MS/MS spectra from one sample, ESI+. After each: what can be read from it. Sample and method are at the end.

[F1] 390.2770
70.066   5
88.076   14
102.092   11 [C5H12NO+]
120.102   23 [C5H14NO2+]
296.273   4
322.275   100 [C20H36NO2+ (CH5ClO lost)]
336.291   34 [C21H38NO2+ (H3ClO lost)]
354.303   12 [C21H40NO3+ (HCl lost)]
358.252   38 [C20H37ClNO2+ (CH4O lost)]
372.268   15 [C21H39ClNO2+ (H2O lost)]
Interpretation: Columbamide J, C21H40ClNO3, [M+H]+, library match (level 2). SMILES CCCCCCC(Cl)CCCCC=CCCC(=O)N(C)C(CO)COC Chain isomers are possible. (Lipids and lipid-like molecules > Fatty Acyls). Observed at 584 s.

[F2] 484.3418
91.055   24 [C7H7+]
95.086   9 [C7H11+]
117.070   8 [C9H9+]
119.002   8
141.070   12 [C11H9+]
238.161   23 [C17H20N+]
239.144   40 [C17H19O+]
256.170   100 [C17H22NO+]
434.311   17
466.335   30 [C30H44NO3+ (H2O lost)]
Interpretation: Composition C30H46NO4+; not identified further. (p = 0.95). Observed at 576 s.

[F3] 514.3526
91.054   43 [C7H7+]
169.102   10 [C13H13+]
197.097   15 [C14H13O+]
251.144   17 [C18H19O+]
268.171   30 [C18H22NO+]
269.154   22 [C18H21O2+]
286.181   100 [C18H24NO2+]
464.320   20 [C30H42NO3+ (CH6O2 lost)]
482.331   15
496.343   51 [C31H46NO4+ (H2O lost)]
Interpretation: Composition C31H48NO5+; not identified further. (p = 0.96). Observed at 562 s.

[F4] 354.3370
55.055   56 [C4H7+]
57.071   64 [C4H9+]
69.070   100 [C5H9+]
81.070   59 [C6H9+]
83.086   88 [C6H11+]
95.086   67 [C7H11+]
97.101   78 [C7H13+]
109.102   37 [C8H13+]
111.117   53 [C8H15+]
319.301   56 [C22H39O+ (H2O + NH3 lost)]
Interpretation: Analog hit: FA 22:1 amide | [M+H]+ | delta +15.9949 | +O. Formula C22H43NO2, [M+H]+. Likely change: an extra oxygen (hydroxylated or oxidized form). The link is tentative. Observed at 601 s.

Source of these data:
Species: Cyanobacteria
Instrument: Q Exactive
Preparation in this study: Crude extract and SPE fractions of cyanobacterium; C18 Kinetex 100 x 2.1 mm 1.6 um column; Q Exactive positive mode data-dependent MS2 with varying top-N; 5 uL injection.
Sample: method: Q Exactive positive, data-dependent top 4
Study: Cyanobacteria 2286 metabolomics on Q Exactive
Keywords: Cyanobacteria
